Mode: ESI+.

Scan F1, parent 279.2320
67.0549; 843 [C5H7+]
69.0705; 74 [C5H9+]
81.0705; 999 [C6H9+]
93.0704; 83 [C7H9+]
95.0860; 865 [C7H11+]
107.0857; 71 [C8H11+]
109.1015; 394 [C8H13+]
121.1011; 73 [C9H13+]
123.1170; 173 [C9H15+]
137.1328; 75 [C10H17+]
Call: [M+H]+ of FA 18:3, C18H30O2; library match, given at the level the spectrum supports. Class: fatty acid. Retention 338 s.

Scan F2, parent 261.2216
79.0549; 564 [C6H7+]
81.0705; 658 [C6H9+]
93.0704; 958 [C7H9+]
95.0860; 548 [C7H11+]
107.0859; 708 [C8H11+]
121.1015; 594 [C9H13+]
131.0858; 517 [C10H11+]
135.1171; 525 [C10H15+]
243.2110; 999 [C18H27+ loss of H2O]
261.2215; 673 [C18H29O+ (precursor)]
Call: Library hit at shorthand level: FA 18:3 | C18H30O2 | [M+H-H2O]+. Double-bond position and branching are not determined. Belongs to fatty acid. Retention 344 s.

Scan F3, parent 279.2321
67.0549; 748 [C5H7+]
69.0707; 92 [C5H9+]
81.0704; 999 [C6H9+]
93.0703; 96 [C7H9+]
95.0860; 918 [C7H11+]
107.0859; 89 [C8H11+]
109.1014; 344 [C8H13+]
121.1018; 93 [C9H13+]
123.1171; 172 [C9H15+]
135.1167; 100 [C10H15+]
Call: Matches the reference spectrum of FA 18:3: C18H30O2, ion [M+H]+. The chain is known only by its carbons and double bonds. (fatty acid). Retention 344 s.

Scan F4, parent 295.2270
57.0706; 550 [C4H9+]
67.0549; 836 [C5H7+]
69.0706; 645 [C5H9+]
79.0548; 527 [C6H7+]
81.0704; 999 [C6H9+]
83.0861; 518 [C6H11+]
93.0704; 856 [C7H9+]
95.0860; 737 [C7H11+]
107.0859; 590 [C8H11+]
111.0808; 490
Call: C18H30O3, seen as [M+H]+: FA 18:3;O. Compound class: fatty acid. Retention 344 s.

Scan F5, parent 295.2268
67.0549; 999 [C5H7+]
69.0704; 509 [C5H9+]
71.0861; 479 [C5H11+]
81.0704; 976 [C6H9+]
83.0860; 560 [C6H11+]
93.0703; 737 [C7H9+]
95.0859; 781 [C7H11+]
107.0859; 614 [C8H11+]
109.1014; 561 [C8H13+]
111.0808; 692
Call: C18H30O3, seen as [M+H]+: FA 18:3;O. Compound class: fatty acid. Retention 348 s.

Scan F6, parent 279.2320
67.0548; 809 [C5H7+]
69.0704; 111 [C5H9+]
81.0704; 999 [C6H9+]
93.0702; 118 [C7H9+]
95.0859; 877 [C7H11+]
107.0858; 114 [C8H11+]
109.1014; 323 [C8H13+]
121.1013; 100 [C9H13+]
123.1171; 144 [C9H15+]
135.1169; 90 [C10H15+]
Call: [M+H]+ of FA 18:3, C18H30O2; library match, given at the level the spectrum supports. The chain is known only by its carbons and double bonds. Compound class: fatty acid. Retention 348 s.

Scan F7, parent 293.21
55.0550; 104 [C4H7+]
67.0548; 149 [C5H7+]
81.0704; 209 [C6H9+]
93.0701; 119 [C7H9+]
95.0495; 128 [C6H7O+]
95.0860; 174 [C7H11+]
107.0854; 130 [C8H11+]
145.1010; 132 [C11H13+]
151.1118; 182 [C10H15O+]
293.2106; 999 [C18H29O3+ (precursor)]
Call: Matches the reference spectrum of FA 18:3;O2: C18H30O4, ion [M+H-H2O]+. Only the carbons, unsaturation and extra oxygens of the chain are known. Compound class: fatty acid. Retention 348 s.

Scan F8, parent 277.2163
67.0548; 319 [C5H7+]
71.0861; 357 [C5H11+]
79.0548; 493 [C6H7+]
81.0704; 600 [C6H9+]
93.0703; 999 [C7H9+]
95.0859; 481 [C7H11+]
107.0858; 716 [C8H11+]
121.1014; 574 [C9H13+]
135.1169; 784 [C10H15+]
277.2161; 310 [C18H29O2+ (precursor)]
Call: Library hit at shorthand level: FA 18:4 | C18H28O2 | [M+H]+. The chain is known only by its carbons and double bonds. Class: fatty acid. Retention 349 s.

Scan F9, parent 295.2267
67.0549; 452 [C5H7+]
71.0862; 999 [C5H11+]
79.0548; 350 [C6H7+]
81.0705; 456 [C6H9+]
93.0703; 603 [C7H9+]
95.0860; 424 [C7H11+]
99.0809; 626 [C6H11O+]
107.0859; 394 [C8H11+]
151.1117; 381 [C10H15O+]
179.1430; 410 [C12H19O+]
Call: C18H30O3, seen as [M+H]+: FA 18:3;O. Class: fatty acid. Retention 351 s.

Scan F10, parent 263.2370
67.0549; 597 [C5H7+]
81.0704; 999 [C6H9+]
95.0859; 973 [C7H11+]
107.0859; 305 [C8H11+]
109.1015; 639 [C8H13+]
121.1014; 325 [C9H13+]
133.1012; 358 [C10H13+]
147.1169; 309 [C11H15+]
245.2262; 431 [C18H29+ loss of H2O]
263.2368; 346 [C18H31O+ (precursor)]
Call: 2,4,6-Tri-tert-butylphenol, C18H30O, [M+H]+, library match (level 2). SMILES CC(C)(C)c1cc(C(C)(C)C)c(O)c(C(C)(C)C)c1. Class: Benzenoids > Benzene and substituted derivatives. Retention 354 s.

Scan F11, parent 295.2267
67.0548; 801 [C5H7+]
71.0861; 999 [C5H11+]
79.0547; 519 [C6H7+]
81.0703; 702 [C6H9+]
93.0702; 826 [C7H9+]
95.0858; 639 [C7H11+]
99.0807; 611 [C6H11O+]
107.0858; 554 [C8H11+]
109.1013; 456 [C8H13+]
151.1118; 468 [C10H15O+]
Call: FA 18:3;O, C18H30O3, [M+H]+ (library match). The places of the oxygens and of any double bond are not determined. Compound class: fatty acid. Retention 355 s.

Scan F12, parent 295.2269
67.0549; 800 [C5H7+]
69.0705; 690 [C5H9+]
79.0549; 575 [C6H7+]
81.0341; 725 [C5H5O+]
81.0703; 729 [C6H9+]
93.0702; 517 [C7H9+]
95.0496; 771 [C6H7O+]
107.0858; 505 [C8H11+]
133.1013; 415 [C10H13+]
151.1116; 999 [C10H15O+]
Call: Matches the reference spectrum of FA 18:3;O: C18H30O3, ion [M+H]+. The places of the oxygens and of any double bond are not determined. Belongs to fatty acid. Retention 358 s.

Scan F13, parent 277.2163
67.0548; 417 [C5H7+]
69.0705; 283 [C5H9+]
79.0547; 556 [C6H7+]
81.0704; 534 [C6H9+]
93.0703; 999 [C7H9+]
95.0859; 432 [C7H11+]
107.0858; 601 [C8H11+]
121.1014; 507 [C9H13+]
135.1169; 488 [C10H15+]
149.1324; 247 [C11H17+]
Call: Lipid FA 18:4 (C18H28O2, [M+H]+), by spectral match. The chain is known only by its carbons and double bonds. Compound class: fatty acid. Retention 359 s.

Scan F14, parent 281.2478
55.0549; 324 [C4H7+]
57.0706; 526 [C4H9+]
67.0549; 549 [C5H7+]
69.0705; 771 [C5H9+]
71.0861; 501 [C5H11+]
81.0704; 999 [C6H9+]
83.0860; 523 [C6H11+]
95.0859; 922 [C7H11+]
97.1015; 371 [C7H13+]
109.1014; 454 [C8H13+]
Call: Lipid FA 18:2 (C18H32O2, [M+H]+), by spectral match. Double-bond position and branching are not determined. Belongs to fatty acid. Retention 360 s.

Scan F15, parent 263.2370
67.0548; 546 [C5H7+]
81.0704; 970 [C6H9+]
93.0702; 335 [C7H9+]
95.0859; 999 [C7H11+]
109.1014; 786 [C8H13+]
123.1168; 304 [C9H15+]
133.1013; 380 [C10H13+]
147.1169; 307 [C11H15+]
245.2261; 450
263.2366; 368 [C18H31O+ (precursor)]
Call: Lipid FA 18:2 (C18H32O2, [M+H-H2O]+), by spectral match. Double-bond position and branching are not determined. Belongs to fatty acid. Retention 361 s.

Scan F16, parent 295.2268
67.0548; 633 [C5H7+]
69.0705; 809 [C5H9+]
79.0547; 570 [C6H7+]
81.0340; 483 [C5H5O+]
81.0704; 807 [C6H9+]
93.0703; 849 [C7H9+]
95.0495; 900 [C6H7O+]
107.0858; 646 [C8H11+]
133.1012; 459 [C10H13+]
151.1117; 999 [C10H15O+]
Call: C18H30O3, seen as [M+H]+: FA 18:3;O. Only the carbons, unsaturation and extra oxygens of the chain are known. Belongs to fatty acid. Retention 361 s.

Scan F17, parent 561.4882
57.0706; 281
67.0548; 632
69.0705; 461
81.0704; 999 [C6H9+]
83.0860; 435 [C6H11+]
95.0859; 924 [C7H11+]
97.1016; 315 [C7H13+]
109.1015; 517 [C8H13+]
121.1014; 290 [C9H13+]
135.1169; 257 [C10H15+]
Call: C18H32O2, [2M+H]+: FA 18:2 or an isomer (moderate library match). Belongs to fatty acid. Retention 362 s.

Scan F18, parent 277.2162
67.0549; 339 [C5H7+]
69.0705; 316 [C5H9+]
79.0548; 509 [C6H7+]
81.0704; 424 [C6H9+]
93.0703; 999 [C7H9+]
95.0860; 311 [C7H11+]
105.0703; 268 [C8H9+]
107.0858; 577 [C8H11+]
121.1014; 264 [C9H13+]
277.2161; 449 [C18H29O2+ (precursor)]
Call: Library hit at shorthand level: FA 18:4 | C18H28O2 | [M+H]+. Double-bond position and branching are not determined. Compound class: fatty acid. Retention 363 s.

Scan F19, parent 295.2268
67.0547; 852 [C5H7+]
69.0704; 842 [C5H9+]
79.0547; 603 [C6H7+]
81.0339; 595 [C5H5O+]
81.0703; 987 [C6H9+]
93.0702; 901 [C7H9+]
95.0493; 622 [C6H7O+]
95.0861; 587 [C7H11+]
107.0857; 611 [C8H11+]
151.1117; 999 [C10H15O+]
Call: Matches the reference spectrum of FA 18:3;O: C18H30O3, ion [M+H]+. Compound class: fatty acid. Retention 365 s.

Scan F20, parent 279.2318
67.0549; 601 [C5H7+]
71.0862; 509 [C5H11+]
81.0704; 999 [C6H9+]
93.0703; 217 [C7H9+]
95.0859; 951 [C7H11+]
99.0808; 367 [C6H11O+]
109.1014; 362 [C8H13+]
121.1014; 155 [C9H13+]
147.1169; 264 [C11H15+]
149.0232; 236
Call: Lipid FA 18:2;O (C18H32O3, [M+H-H2O]+), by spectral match. Only the carbons, unsaturation and extra oxygens of the chain are known. Class: fatty acid. Retention 366 s.

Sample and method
Species: Euphorbiaceae
MS platform: Q-Exactive Plus
Preparation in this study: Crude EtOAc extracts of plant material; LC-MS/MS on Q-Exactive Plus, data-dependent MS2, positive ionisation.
Setting: New Caledonia
Material: plant crude extract
Extract: ethyl acetate
Method: Q-Exactive Plus, ddMS2, positive mode
Study: New Caledonian Euphorbiaceae part2
